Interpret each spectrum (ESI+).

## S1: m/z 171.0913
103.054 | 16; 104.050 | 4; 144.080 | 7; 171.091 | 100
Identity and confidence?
Likely formula C11H10N2 ([M+H]+, ion C11H11N2+). Estimated probability 0.91. RT = 7.2 min.
Peak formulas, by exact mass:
- 103.054 = C8H7+
- 104.050 = C7H6N+
- 144.080 = C10H10N+
- 171.091 = C11H11N2+ (precursor)

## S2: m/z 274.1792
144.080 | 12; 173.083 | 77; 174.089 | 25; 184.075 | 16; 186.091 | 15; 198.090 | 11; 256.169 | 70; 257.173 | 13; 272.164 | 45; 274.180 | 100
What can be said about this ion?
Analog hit: a known compound | CCCCCCCCCc1c(C)c(O)c2ccccc2[n+]1[O-] | [M+H]+ | delta -28.0313 | -C2H4. That gives C17H23NO2 ([M+H]+). Treat the relationship as a lead only. RT = 7.5 min.
Peak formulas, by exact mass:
- 144.080 = C10H10N+
- 173.083 = C11H11NO+•
- 186.091 = C12H12NO+
- 256.169 = C17H22NO+
- 274.180 = C17H24NO2+ (precursor)

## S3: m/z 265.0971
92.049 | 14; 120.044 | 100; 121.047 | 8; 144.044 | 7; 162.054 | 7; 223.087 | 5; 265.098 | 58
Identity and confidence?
Likely formula C16H12N2O2 ([M+H]+, ion C16H13N2O2+). Estimated probability 0.96. RT = 7.1 min.
Peak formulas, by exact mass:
- 92.049 = C6H6N+
- 120.044 = C7H6NO+
- 144.044 = C9H6NO+
- 162.054 = C9H8NO2+
- 223.087 = C14H11N2O+
- 265.098 = C16H13N2O2+ (precursor)

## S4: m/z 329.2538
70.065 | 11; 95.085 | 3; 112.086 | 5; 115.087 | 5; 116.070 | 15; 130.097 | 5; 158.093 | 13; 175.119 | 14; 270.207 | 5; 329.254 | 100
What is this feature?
Likely formula C16H32N4O3 ([M+H]+, ion C16H33N4O3+). Likely class: Carboxylic acids and derivatives. Estimated probability 0.98. RT = 7.6 min.
Peak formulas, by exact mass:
- 70.065 = C4H8N+
- 95.085 = C7H11+
- 112.086 = C5H10N3+
- 115.087 = C5H11N2O+
- 116.070 = C5H10NO2+
- 130.097 = C5H12N3O+
- 175.119 = C6H15N4O2+
- 270.207 = C15H28NO3+
- 329.254 = C16H33N4O3+ (precursor)

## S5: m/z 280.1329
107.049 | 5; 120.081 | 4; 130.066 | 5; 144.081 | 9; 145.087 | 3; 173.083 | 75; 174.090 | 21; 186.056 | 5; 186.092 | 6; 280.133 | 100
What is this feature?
Likely formula C18H17NO2 ([M+H]+, ion C18H18NO2+). Estimated probability 0.85. RT = 6.8 min.
Peak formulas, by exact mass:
- 107.049 = C7H7O+
- 120.081 = C8H10N+
- 130.066 = C9H8N+
- 144.081 = C10H10N+
- 173.083 = C11H11NO+•
- 186.056 = C11H8NO2+
- 186.092 = C12H12NO+
- 280.133 = C18H18NO2+ (precursor)

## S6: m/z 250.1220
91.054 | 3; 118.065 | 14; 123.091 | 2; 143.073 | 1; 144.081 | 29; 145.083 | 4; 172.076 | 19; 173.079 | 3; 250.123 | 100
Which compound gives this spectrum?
Likely formula C17H15NO ([M+H]+, ion C17H16NO+). Estimated probability 0.89. RT = 7.2 min.
Peak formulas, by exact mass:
- 91.054 = C7H7+
- 118.065 = C8H8N+
- 144.081 = C10H10N+
- 172.076 = C11H10NO+
- 250.123 = C17H16NO+ (precursor)

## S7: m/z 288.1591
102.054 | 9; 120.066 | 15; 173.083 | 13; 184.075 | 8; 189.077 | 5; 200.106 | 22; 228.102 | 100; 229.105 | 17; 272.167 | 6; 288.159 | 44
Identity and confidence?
Likely formula C17H21NO3 ([M+H]+, ion C17H22NO3+). Estimated probability 0.84. RT = 6.9 min.
Peak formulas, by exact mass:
- 102.054 = C4H8NO2+
- 120.066 = C4H10NO3+
- 173.083 = C11H11NO+•
- 184.075 = C12H10NO+
- 200.106 = C13H14NO+
- 228.102 = C14H14NO2+
- 288.159 = C17H22NO3+ (precursor)

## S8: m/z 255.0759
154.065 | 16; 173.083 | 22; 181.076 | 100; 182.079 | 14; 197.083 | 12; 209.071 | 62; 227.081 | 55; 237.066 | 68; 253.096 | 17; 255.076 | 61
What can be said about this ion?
Likely formula C14H10N2O3 ([M+H]+, ion C14H11N2O3+). Estimated probability 0.94. RT = 7.6 min.
Peak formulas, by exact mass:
- 154.065 = C11H8N+
- 173.083 = C11H11NO+•
- 181.076 = C12H9N2+
- 197.083 = C13H11NO+•
- 209.071 = C13H9N2O+
- 227.081 = C13H11N2O2+
- 237.066 = C14H9N2O2+
- 255.076 = C14H11N2O3+ (precursor)
Structure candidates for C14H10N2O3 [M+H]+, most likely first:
- 0.15 9H-Pyrido(3,4-b)indole-3-carboxylic acid, 1-acetyl-, CC(=O)c1nc(C(=O)O)cc2c1[nH]c1ccccc12
- 0.10 O=C(O)c1cc2c([nH]c3ccccc32)c(C=CO)n1 (in silico)
- 0.75 none of these

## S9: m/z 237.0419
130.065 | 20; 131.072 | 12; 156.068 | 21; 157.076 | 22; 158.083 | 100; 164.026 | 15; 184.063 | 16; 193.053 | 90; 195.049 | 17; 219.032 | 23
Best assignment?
Level 3: related to the [M+H]+ ion of 8-Chlro-1-tetrahydronorharmanone, O=C1NCCc2c1[nH]c1c(Cl)cccc21, with +O (+15.9949 Da). That gives C11H9ClN2O2 ([M+H]+). The formula is firmer than the structure. RT = 7.4 min.
Peak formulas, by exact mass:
- 130.065 = C9H8N+
- 131.072 = C9H9N+•
- 156.068 = C10H8N2+•
- 157.076 = C10H9N2+
- 158.083 = C10H10N2+•
- 164.026 = C9H7ClN+
- 193.053 = C10H10ClN2+
- 219.032 = C11H8ClN2O+

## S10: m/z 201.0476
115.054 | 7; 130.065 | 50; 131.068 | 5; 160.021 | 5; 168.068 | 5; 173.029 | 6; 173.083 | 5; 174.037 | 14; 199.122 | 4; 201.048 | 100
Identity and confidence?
Likely formula C11H8N2S ([M+H]+, ion C11H9N2S+). Estimated probability 0.98. RT = 7.5 min.
Peak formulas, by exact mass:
- 115.054 = C9H7+
- 130.065 = C9H8N+
- 160.021 = C9H6NS+
- 168.068 = C11H8N2+•
- 173.029 = C10H7NS+•
- 174.037 = C10H8NS+
- 201.048 = C11H9N2S+ (precursor)
Structure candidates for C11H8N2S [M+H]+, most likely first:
- 0.12 5-(1H-indol-3-yl)-1,3-thiazole, c1ccc2c(-c3cncs3)c[nH]c2c1
- 0.04 5-(1H-indol-2-yl)-1,3-thiazole, c1ccc2[nH]c(-c3cncs3)cc2c1
- 0.84 none of these

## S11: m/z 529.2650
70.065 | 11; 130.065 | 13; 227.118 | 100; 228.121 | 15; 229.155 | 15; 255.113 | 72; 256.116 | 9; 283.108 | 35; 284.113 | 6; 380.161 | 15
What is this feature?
Ion formula C27H37N4O7+; adduct and structure open. This ion alone may not settle the call. Estimated probability 0.93. RT = 7.1 min.
Peak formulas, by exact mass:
- 70.065 = C4H8N+
- 130.065 = C9H8N+
- 227.118 = C14H15N2O+
- 229.155 = C11H21N2O3+
- 255.113 = C15H15N2O2+
- 283.108 = C16H15N2O3+
- 380.161 = C21H22N3O4+

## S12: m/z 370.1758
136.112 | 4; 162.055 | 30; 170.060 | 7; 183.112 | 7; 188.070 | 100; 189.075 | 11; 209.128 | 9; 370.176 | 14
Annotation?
Ion formula C20H24N3O4+; adduct and structure open. Estimated probability 0.91. RT = 7.1 min.
Peak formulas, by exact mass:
- 136.112 = C9H14N+
- 162.055 = C9H8NO2+
- 170.060 = C11H8NO+
- 183.112 = C9H15N2O2+
- 188.070 = C11H10NO2+
- 209.128 = C11H17N2O2+
- 370.176 = C20H24N3O4+ (precursor)

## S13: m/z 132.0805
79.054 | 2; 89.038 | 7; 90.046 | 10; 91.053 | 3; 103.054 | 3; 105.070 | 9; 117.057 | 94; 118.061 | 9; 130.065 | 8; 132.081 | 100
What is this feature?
Ion formula C9H10N+; adduct and structure open. Estimated probability 1.00. RT = 6.7 min.
Peak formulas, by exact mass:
- 89.038 = C7H5+
- 90.046 = C7H6+•
- 105.070 = C8H9+
- 117.057 = C8H7N+•
- 132.081 = C9H10N+ (precursor)

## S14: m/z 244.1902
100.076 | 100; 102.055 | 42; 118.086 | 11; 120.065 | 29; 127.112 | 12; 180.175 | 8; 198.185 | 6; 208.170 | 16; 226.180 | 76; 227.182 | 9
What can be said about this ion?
Likely formula C13H25NO3 ([M+H]+, ion C13H26NO3+). Estimated probability 0.91. RT = 7.7 min.
Peak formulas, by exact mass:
- 100.076 = C5H10NO+
- 102.055 = C4H8NO2+
- 118.086 = C5H12NO2+
- 120.065 = C4H10NO3+
- 127.112 = C8H15O+
- 180.175 = C12H22N+
- 198.185 = C12H24NO+
- 208.170 = C13H22NO+
- 226.180 = C13H24NO2+
Structure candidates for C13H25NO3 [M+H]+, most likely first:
- 0.26 Val-C8:0, CCCCCCCC(=O)NC(C(=O)O)C(C)C
- 0.05 5-(octanoylamino)pentanoic acid, CCCCCCCC(=O)NCCCCC(=O)O (in silico)
- 0.69 none of these

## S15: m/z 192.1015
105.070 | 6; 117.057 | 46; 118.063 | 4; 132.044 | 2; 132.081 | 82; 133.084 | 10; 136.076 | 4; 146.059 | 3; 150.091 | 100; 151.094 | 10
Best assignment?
Ion formula C11H14NO2+; adduct and structure open. Estimated probability 1.00. RT = 6.7 min.
Peak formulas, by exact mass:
- 105.070 = C8H9+
- 117.057 = C8H7N+•
- 132.081 = C9H10N+
- 136.076 = C8H10NO+
- 150.091 = C9H12NO+

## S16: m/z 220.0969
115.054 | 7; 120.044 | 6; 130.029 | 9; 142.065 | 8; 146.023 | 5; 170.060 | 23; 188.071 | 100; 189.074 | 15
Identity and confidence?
Tentative composition C12H14NO3+. Estimated probability 0.84. RT = 7.0 min.
Peak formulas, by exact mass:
- 115.054 = C9H7+
- 120.044 = C7H6NO+
- 142.065 = C10H8N+
- 170.060 = C11H8NO+
- 188.071 = C11H10NO2+

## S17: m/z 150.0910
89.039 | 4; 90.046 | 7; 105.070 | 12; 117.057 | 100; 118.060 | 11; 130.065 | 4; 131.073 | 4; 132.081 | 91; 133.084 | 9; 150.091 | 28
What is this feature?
Ion formula C9H12NO+; adduct and structure open. Estimated probability 1.00. RT = 6.7 min.
Peak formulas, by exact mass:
- 105.070 = C8H9+
- 117.057 = C8H7N+•
- 132.081 = C9H10N+
- 150.091 = C9H12NO+ (precursor)

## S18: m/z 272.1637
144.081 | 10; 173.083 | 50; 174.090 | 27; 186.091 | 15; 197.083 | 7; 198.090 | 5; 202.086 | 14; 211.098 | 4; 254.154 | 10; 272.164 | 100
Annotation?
Likely formula C17H21NO2 ([M+H]+, ion C17H22NO2+). Likely class: Quinolines and derivatives. Estimated probability 0.98. RT = 7.7 min.
Peak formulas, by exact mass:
- 144.081 = C10H10N+
- 173.083 = C11H11NO+•
- 174.090 = C11H12NO+
- 186.091 = C12H12NO+
- 197.083 = C13H11NO+•
- 198.090 = C13H12NO+
- 202.086 = C12H12NO2+
- 254.154 = C17H20NO+
- 272.164 = C17H22NO2+ (precursor)
Structure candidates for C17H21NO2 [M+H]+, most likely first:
- 0.11 HMHQ-N-oxide:db, CCCCC=CCc1c(C)c(O)c2ccccc2[n+]1[O-]
- 0.03 CCCCC1OC1Cc1[nH]c2ccccc2c(=O)c1C (in silico)
- 0.86 none of these

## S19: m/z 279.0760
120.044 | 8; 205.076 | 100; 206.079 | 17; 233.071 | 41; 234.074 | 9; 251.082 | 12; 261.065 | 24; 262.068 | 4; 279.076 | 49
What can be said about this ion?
Likely formula C16H10N2O3 ([M+H]+, ion C16H11N2O3+). Estimated probability 0.98. RT = 7.6 min.
Peak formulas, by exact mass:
- 120.044 = C7H6NO+
- 205.076 = C14H9N2+
- 233.071 = C15H9N2O+
- 251.082 = C15H11N2O2+
- 261.065 = C16H9N2O2+
- 279.076 = C16H11N2O3+ (precursor)
Structure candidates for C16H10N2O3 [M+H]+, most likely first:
- 0.17 1-(furan-3-yl)-9H-pyrido[3,4-b]indole-3-carboxylic acid, O=C(O)c1cc2c([nH]c3ccccc32)c(-c2ccoc2)n1
- 0.15 Dehydroxymethylflazine, O=C(O)c1cc2c([nH]c3ccccc32)c(-c2ccco2)n1
- 0.68 none of these

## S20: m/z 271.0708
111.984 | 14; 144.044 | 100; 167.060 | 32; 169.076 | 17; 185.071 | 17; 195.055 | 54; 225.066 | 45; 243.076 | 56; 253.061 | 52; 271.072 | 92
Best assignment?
Likely formula C14H10N2O4 ([M+H]+, ion C14H11N2O4+). Estimated probability 0.97. RT = 7.2 min.
Peak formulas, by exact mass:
- 144.044 = C9H6NO+
- 167.060 = C11H7N2+
- 169.076 = C11H9N2+
- 185.071 = C11H9N2O+
- 195.055 = C12H7N2O+
- 225.066 = C13H9N2O2+
- 243.076 = C13H11N2O3+
- 253.061 = C14H9N2O3+
- 271.072 = C14H11N2O4+ (precursor)
Structure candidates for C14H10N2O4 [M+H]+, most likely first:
- 0.15 O=C(O)c1cc2c([nH]c3ccccc32)c(C(=O)CO)n1 (in silico)
- 0.85 none of these

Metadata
Organism or sample type: Burkholderia
Mass spectrometer: impact
This injection: medium: LB; time: 48 h; extract: ethyl acetate
Study: Burkholderia trimethoprim LB
Keywords: Burkholderia, Trimethoprim
Repository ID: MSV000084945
